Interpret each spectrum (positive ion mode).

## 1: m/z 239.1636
strong (>30%): 239.1641 [C14H23O3+ precursor] 221.1533 [C14H21O2+ (loss of H2O)] 221.0959 211.1114 206.9194 203.1433 [C14H19O+ (loss of 2 H2O)] 195.1164 193.1584 [C13H21O+ (loss of CH2O2)] 193.1012 183.1166 179.1429 [C12H19O+ (loss of C2H4O2)] 175.1480 [C13H19+ (loss of CH2O2 + H2O)] 161.1324 [C12H17+ (loss of C2H6O3)] 95.0855 [C7H11+]
ID: Composition C14H23O3+; not identified further. Estimated probability 0.98. RT = 1034 s

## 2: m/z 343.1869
strong (>30%): 343.1872 [C19H28NaO4+ precursor] 143.0103 [C7H4NaO2+] 101.0961 [C6H13O+] 98.9841 83.0855 [C6H11+] 57.0700 [C4H9+] 55.0544 [C4H7+]
medium (5-30%): 325.2148 325.1796 297.1847 283.1694 [C19H23O2+ (loss of H5NaO2)] 243.0989 [C13H16NaO3+] 199.0728 [C11H12NaO2+] 124.9998
ID: Composition C19H28NaO4+; not identified further. Another ion of the same compound would help confirm this. Estimated probability 0.90. RT = 1033 s

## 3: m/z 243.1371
strong (>30%): 243.1375 [C16H19O2+ precursor]
medium (5-30%): 225.1271 [C16H17O+ (loss of H2O)] 197.1325 [C15H17+ (loss of CH2O2)] 183.1168 [C14H15+ (loss of C2H4O2)]
weak (<5%): 225.1629 225.0909 215.1428 [C15H19O+ (loss of CO)] 215.1063 [C14H15O2+ (loss of C2H4)] 201.1273 [C14H17O+ (loss of C2H2O)] 201.0903 [C13H13O2+ (loss of C3H6)] 187.0751 [C12H11O2+ (loss of C4H8)] 185.1324 [C14H17+ (loss of C2H2O2)] 173.0958 [C12H13O+ (loss of C4H6O)] 157.1013 [C12H13+ (loss of C4H6O2)]
ID: Composition C16H19O2+; not identified further. Estimated probability 1.00. RT = 1011 s

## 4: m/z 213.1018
strong (>30%): 213.1022 [C13H13N2O+ precursor] 94.0652 [C6H8N+ from *Nc1ccccc1]
medium (5-30%): 195.1170 185.1324 171.1167 157.1012 [C12H13+ (loss of CN2O)]
weak (<5%): 207.8566 196.0638 195.1380 185.0959 171.0802 143.0857 120.0444 88.0758
ID: Best structure, with high confidence: 1,3-Diphenylurea, O=C(Nc1ccccc1)Nc1ccccc1 (C13H12N2O, [M+H]+). Class: Benzene and substituted derivatives. Estimated probability 0.94. RT = 981 s.
Candidates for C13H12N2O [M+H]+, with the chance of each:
- 0.94 1,3-Diphenylurea, O=C(Nc1ccccc1)Nc1ccccc1
- 0.06 other

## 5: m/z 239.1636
strong (>30%): 239.1633 [C14H23O3+ precursor] 225.0428 221.1533 [C14H21O2+ (loss of H2O)] 221.0959 211.1115 197.1325 195.1165 193.1591 [C13H21O+ (loss of CH2O2)] 179.1427 [C12H19O+ (loss of C2H4O2)] 175.1482 [C13H19+ (loss of CH2O2 + H2O)] 161.1323 [C12H17+ (loss of C2H6O3)] 121.1012 [C9H13+] 109.1012 [C8H13+] 95.0855 [C7H11+]
ID: Composition C14H23O3+; not identified further. Estimated probability 1.00. RT = 1058 s

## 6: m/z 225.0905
strong (>30%): 207.0804 [C15H11O+ (loss of H2O)]
medium (5-30%): 225.0909 [C15H13O2+ precursor] 207.1377 179.1429 168.9810 165.1273 147.1167 147.0440 [C9H7O2+ (loss of C6H6)] 137.0089 105.0335 [C7H5O+] 57.0700
weak (<5%): 197.1325 123.0805 99.0441 [C5H7O2+]
ID: C15H13O2+; most likely C15H12O2 as [M+H]+. No structure assigned. Estimated probability 0.94. RT = 1004 s

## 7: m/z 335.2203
strong (>30%): 335.2195 [C20H31O4+ precursor] 317.2101 [C20H29O3+ (loss of H2O)] 317.1722 299.1999 [C20H27O2+ (loss of 2 H2O)]
medium (5-30%): 317.1573 289.2152 [C19H29O2+ (loss of CH2O2)] 289.1795 [C18H25O3+ (loss of C2H6O)] 271.2041 [C19H27O+ (loss of CH2O2 + H2O)] 123.1167 [C9H15+] 121.1010 [C9H13+] 109.1011 [C8H13+] 107.0854 [C8H11+] 95.0855 [C7H11+] 81.0699 [C6H9+]
ID: Composition C20H31O4+; not identified further. Estimated probability 0.99. RT = 1048 s

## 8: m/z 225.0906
strong (>30%): 225.0907 [C15H13O2+ precursor] 207.0802 [C15H11O+ (loss of H2O)] 147.0439 [C9H7O2+ (loss of C6H6)]
weak (<5%): 210.0885 207.1374 165.1273 99.0440
ID: Composition C15H13O2+; not identified further. Estimated probability 1.00. RT = 940 s

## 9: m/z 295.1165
strong (>30%): 249.1118 [C14H17O4+ (loss of CH2O2)] 207.0650 [C11H11O4+ (loss of C4H8O2)]
medium (5-30%): 277.1779 277.1064 [C15H17O5+ (loss of H2O)] 259.1689
weak (<5%): 277.1421 277.1234 231.1740 221.1648 209.1170 123.0804 121.1011 109.1012 95.0855
ID: C15H19O6+; most likely C15H18O6 as [M+H]+. No structure assigned. Class: Isocoumarans. Estimated probability 0.96. RT = 955 s.
Candidates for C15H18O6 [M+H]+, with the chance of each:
- 0.34 COc1c(C)c2c(c(O)c1CCC(C)C(=O)O)C(=O)OC2
- 0.11 COc1c(CCC(C)C(=O)O)c(O)c(C)c2c1C(=O)OC2
- 0.55 other

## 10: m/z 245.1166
strong (>30%): 245.1165 [C15H17O3+ precursor] 227.1065 [C15H15O2+ (loss of H2O)] 199.1118 [C14H15O+ (loss of CH2O2)] 149.0597 [C9H9O2+ (loss of C6H8O)] 95.0492 [C6H7O+]
medium (5-30%): 227.1428 189.0546 [C11H9O3+ (loss of C4H8)] 185.1324 185.0962 [C13H13O+ (loss of C2H4O2)] 181.1012 [C14H13+ (loss of CH2O2 + H2O)] 173.1326 [C13H17+ (loss of C2O3)] 171.1168 [C13H15+ (loss of C2H2O3)] 157.1012 [C12H13+ (loss of C3H4O3)] 145.0648 [C10H9O+]
ID: Composition C15H17O3+; not identified further. Estimated probability 1.00. RT = 1023 s

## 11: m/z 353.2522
strong (>30%): 103.0753 [C5H11O2+] 59.0493 [C3H7O+]
medium (5-30%): 161.1171 [C8H17O3+] 117.0908 [C6H13O2+]
weak (<5%): 335.1648 101.0598 [C5H9O2+] 57.0336
ID: C17H37O7+; most likely C17H36O7 as [M+H]+. No structure assigned. Class: Organooxygen compounds. Estimated probability 0.98. RT = 924 s.
Candidates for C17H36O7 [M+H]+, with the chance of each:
- 0.06 CC(O)COC(C)COC(C)COC(C)COC(C)COCCO (in silico)
- 0.05 CC(CO)OCC(C)OCC(C)OCC(C)OCC(C)OCCO (in silico)
- 0.89 other

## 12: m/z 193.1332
strong (>30%): 137.0709 [C7H9N2O+ (loss of C4H8)]
medium (5-30%): 193.1333 [C11H17N2O+ precursor] 175.1481 175.1117 175.0755 165.1272 151.1117 [C10H15O+ (loss of CH2N2)] 147.1167 133.1010 [C10H13+ (loss of CH4N2O)] 119.0855 [C9H11+ (loss of C2H6N2O)] 94.0650 [C6H8N+ (loss of C5H9NO)]
weak (<5%): 135.1169 [C10H15+ (loss of CH2N2O)] 135.0802 [C9H11O+ (loss of C2H6N2)] 107.0855 [C8H11+ (loss of C3H6N2O)]
ID: C11H17N2O+; most likely C11H16N2O as [M+H]+. No structure assigned. Class: Benzene and substituted derivatives. Estimated probability 0.96. RT = 957 s

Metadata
Instrument: Q Exactive HF
Method: LC-HRMS Q Exactive HF, positive mode
Extract: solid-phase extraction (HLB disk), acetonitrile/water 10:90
Setting: river, Luxembourg monitoring
Material: river surface water
Dataset: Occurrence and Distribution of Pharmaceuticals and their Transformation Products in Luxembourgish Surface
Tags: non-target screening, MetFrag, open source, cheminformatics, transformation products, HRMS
